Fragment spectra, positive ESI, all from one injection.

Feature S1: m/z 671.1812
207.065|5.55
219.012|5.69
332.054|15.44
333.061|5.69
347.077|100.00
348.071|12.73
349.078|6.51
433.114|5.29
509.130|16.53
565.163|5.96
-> Likely formula C29H34O18 ([M+H]+, ion C29H35O18+). (p = 0.92). It comes off at 149 s.
Peak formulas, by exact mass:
  207.065 = C11H11O4+
  219.012 = C7H7O8+
  333.061 = C16H13O8+
  347.077 = C17H15O8+
  349.078 = C13H17O11+
  509.130 = C23H25O13+

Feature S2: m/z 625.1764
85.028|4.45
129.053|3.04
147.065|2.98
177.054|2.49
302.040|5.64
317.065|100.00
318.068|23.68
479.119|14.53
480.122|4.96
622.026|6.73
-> isorhamnetin-3-O-rutinoside, C28H32O16, [M+H]+, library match (level 2). SMILES COc1cc(-c2oc3cc(O)cc(O)c3c(=O)c2OC2OC(COC3OC(C)C(O)C(O)C3O)C(O)C(O)C2O)ccc1O Alternative with the same formula: Isorhamnetin 3-O-neohesperidoside (COc1cc(-c2oc3cc(O)cc(O)c3c(=O)c2OC2OC(CO)C(O)C(O)C2OC2OC(C)C(O)C(O)C2O)ccc1O). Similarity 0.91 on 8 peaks. It comes off at 168 s.
Peak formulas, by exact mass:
  85.028 = C4H5O2+
  147.065 = C6H11O4+
  317.065 = C16H13O7+
  479.119 = C22H23O12+

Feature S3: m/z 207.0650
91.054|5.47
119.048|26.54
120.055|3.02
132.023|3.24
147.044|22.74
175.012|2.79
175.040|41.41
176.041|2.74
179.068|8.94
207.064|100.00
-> [M+H-H2O]+ of C11H12O5: Sinapic acid, COc1cc(C=CC(=O)O)cc(OC)c1O, or an isomer much like it. Class: Cinnamic acids and derivatives. (p = 0.96). It comes off at 174 s.
Chance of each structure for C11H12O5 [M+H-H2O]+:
  Sinapic acid, COc1cc(C=CC(=O)O)cc(OC)c1O (0.41)
  something else (0.59)
Peak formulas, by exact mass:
  91.054 = C7H7+
  119.048 = C8H7O+
  147.044 = C9H7O2+
  175.040 = C10H7O3+
  207.064 = precursor

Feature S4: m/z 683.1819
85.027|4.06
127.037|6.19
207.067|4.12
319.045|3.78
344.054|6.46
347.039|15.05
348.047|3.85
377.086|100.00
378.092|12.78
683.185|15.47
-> Likely formula C30H34O18 ([M+H]+, ion C30H35O18+). (p = 0.91). It comes off at 184 s.
Peak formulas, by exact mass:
  347.039 = C16H11O9+
  377.086 = C18H17O9+
  683.185 = precursor

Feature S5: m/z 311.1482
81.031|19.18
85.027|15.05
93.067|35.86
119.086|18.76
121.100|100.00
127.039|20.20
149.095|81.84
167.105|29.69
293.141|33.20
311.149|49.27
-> Ion formula C16H23O6+; adduct and structure open. (p = 1.00). It comes off at 191 s.
Peak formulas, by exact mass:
  85.027 = C4H5O2+
  119.086 = C9H11+
  121.100 = C9H13+
  127.039 = C6H7O3+
  149.095 = C10H13O+
  167.105 = C10H15O2+
  311.149 = precursor

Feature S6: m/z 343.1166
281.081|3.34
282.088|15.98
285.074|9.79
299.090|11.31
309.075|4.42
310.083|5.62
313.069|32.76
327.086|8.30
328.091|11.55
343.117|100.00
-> [M+H]+, C19H18O6, COc1ccc(-c2cc(=O)c3c(OC)c(OC)c(OC)cc3o2)cc1, Scutellarein tetramethyl ether [level 2]. Compound class: Flavonoids. It comes off at 316 s.
Peak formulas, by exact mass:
  281.081 = C17H13O4+
  285.074 = C16H13O5+
  299.090 = C17H15O5+
  309.075 = C18H13O5+
  313.069 = C17H13O6+
  327.086 = C18H15O6+
  343.117 = precursor

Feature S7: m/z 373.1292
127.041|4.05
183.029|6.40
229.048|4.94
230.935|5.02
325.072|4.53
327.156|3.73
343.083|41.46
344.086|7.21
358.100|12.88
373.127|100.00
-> Likely formula C20H20O7 ([M+H]+, ion C20H21O7+). Class: Flavonoids. (p = 0.91). It comes off at 343 s.
Chance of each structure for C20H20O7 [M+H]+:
  Tangeritin, COc1ccc(-c2cc(=O)c3c(OC)c(OC)c(OC)c(OC)c3o2)cc1 (0.24)
  3,4',5,6,7-Pentamethoxyflavone, COc1ccc(-c2oc3cc(OC)c(OC)c(OC)c3c(=O)c2OC)cc1 (0.05)
  Auranetin, COc1ccc(-c2oc3c(OC)c(OC)c(OC)cc3c(=O)c2OC)cc1 (0.03)
  something else (0.68)
Peak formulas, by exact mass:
  183.029 = C8H7O5+
  229.048 = C13H9O4+
  325.072 = C18H13O6+
  343.083 = C18H15O7+
  373.127 = precursor

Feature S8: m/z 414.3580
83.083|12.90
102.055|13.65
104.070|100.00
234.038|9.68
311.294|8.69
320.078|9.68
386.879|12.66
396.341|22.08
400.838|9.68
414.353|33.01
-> Ion formula C24H48NO4+; adduct and structure open. (p = 0.93). It comes off at 587 s.
Peak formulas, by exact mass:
  102.055 = C4H8NO2+
  104.070 = C4H10NO2+
  311.294 = C20H39O2+
  414.353 = precursor

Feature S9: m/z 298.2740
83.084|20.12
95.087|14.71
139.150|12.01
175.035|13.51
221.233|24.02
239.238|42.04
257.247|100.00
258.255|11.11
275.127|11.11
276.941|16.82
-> Ion formula C18H36NO2+; adduct and structure open. (p = 0.95). It comes off at 606 s.
Peak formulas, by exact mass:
  239.238 = C16H31O+
  257.247 = C16H33O2+

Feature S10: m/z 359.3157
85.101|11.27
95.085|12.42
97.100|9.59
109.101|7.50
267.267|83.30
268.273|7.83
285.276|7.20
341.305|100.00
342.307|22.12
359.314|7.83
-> [M+H]+ of C21H42O4. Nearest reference: MG 18:0; the fit is partial. Class: monoacylglycerol. It comes off at 625 s.
Peak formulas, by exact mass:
  85.101 = C6H13+
  95.085 = C7H11+
  97.100 = C7H13+
  109.101 = C8H13+
  267.267 = C18H35O+
  285.276 = C18H37O2+
  341.305 = C21H41O3+
  359.314 = precursor

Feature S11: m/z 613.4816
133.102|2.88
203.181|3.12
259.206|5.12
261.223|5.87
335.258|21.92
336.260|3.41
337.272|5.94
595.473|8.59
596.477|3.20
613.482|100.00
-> Likely formula C39H64O5 ([M+H]+, ion C39H65O5+). Class: Glycerolipids. (p = 0.92). It comes off at 671 s.
Peak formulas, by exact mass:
  133.102 = C10H13+
  259.206 = C18H27O+
  261.223 = C18H29O+
  335.258 = C21H35O3+
  337.272 = C21H37O3+
  595.473 = C39H63O4+
  613.482 = precursor

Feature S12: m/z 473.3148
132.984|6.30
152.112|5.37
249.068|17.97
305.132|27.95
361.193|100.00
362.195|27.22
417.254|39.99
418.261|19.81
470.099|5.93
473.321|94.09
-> Likely formula C29H45O3P ([M+H]+, ion C29H46O3P+). Class: Benzene and substituted derivatives. (p = 0.91). It comes off at 688 s.
Chance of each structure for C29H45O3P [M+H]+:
  CC(C)(C)c1ccc(OP(C)(=O)Oc2ccc(C(C)(C)C)cc2C(C)(C)C)c(C(C)(C)C)c1 (0.25)
  bis(2,4-ditert-butylphenyl) methyl phosphite, COP(Oc1ccc(C(C)(C)C)cc1C(C)(C)C)Oc1ccc(C(C)(C)C)cc1C(C)(C)C (0.14)
  Cc1cc(C(C)(C)C)c(OP(O)Oc2ccc(C(C)(C)C)cc2C(C)(C)C)c(C(C)(C)C)c1 (0.11)
  something else (0.50)
Peak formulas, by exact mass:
  305.132 = C17H22O3P+
  361.193 = C21H30O3P+
  417.254 = C25H38O3P+
  473.321 = precursor

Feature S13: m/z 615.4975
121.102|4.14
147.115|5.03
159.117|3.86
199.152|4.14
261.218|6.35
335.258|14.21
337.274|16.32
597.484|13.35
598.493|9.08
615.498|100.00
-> Tentative composition C39H67O5+. It comes off at 752 s.
Peak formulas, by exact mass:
  121.102 = C9H13+
  159.117 = C12H15+
  335.258 = C21H35O3+
  337.274 = C21H37O3+
  597.484 = C39H65O4+
  615.498 = precursor

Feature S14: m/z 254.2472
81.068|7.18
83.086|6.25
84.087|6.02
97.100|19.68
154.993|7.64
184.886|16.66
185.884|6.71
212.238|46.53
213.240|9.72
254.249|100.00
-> Ion formula C16H32NO+; adduct and structure open. (p = 0.94). It comes off at 874 s.
Peak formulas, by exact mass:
  81.068 = C6H9+
  83.086 = C6H11+
  97.100 = C7H13+
  212.238 = C14H30N+
  254.249 = precursor

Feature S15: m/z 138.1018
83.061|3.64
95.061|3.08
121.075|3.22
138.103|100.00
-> Likely formula C7H11N3 ([M+H]+, ion C7H12N3+). (p = 0.95). It comes off at 876 s.
Chance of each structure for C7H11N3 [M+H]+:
  6-ethanimidoyl-2,3-dihydropyridin-5-amine, CC(=N)C1=NCCC=C1N (0.16)
  1,2,3,4,6,7-hexahydropyrido[3,4-b]pyrazine, C1=C2NCCNC2=CNC1 (0.06)
  2,6-dimethyl-1,2-dihydro-1,4-diazepin-7-imine, CC1=CN=CC(C)NC1=N (0.05)
  something else (0.73)
Peak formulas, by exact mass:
  83.061 = C4H7N2+
  95.061 = C5H7N2+
  121.075 = C7H9N2+
  138.103 = precursor

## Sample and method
Organism or sample type: Citrus sinensis
Acquired on: maXis 4G
Preparation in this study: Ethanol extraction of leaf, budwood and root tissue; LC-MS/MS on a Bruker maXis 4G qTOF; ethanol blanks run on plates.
This injection: genotype: rootstock Swingle; setting: orchard grove; disease rating: 2; extract: ethanol; material: Leaf; strain: Hamlin scion; health: Survivor
Project: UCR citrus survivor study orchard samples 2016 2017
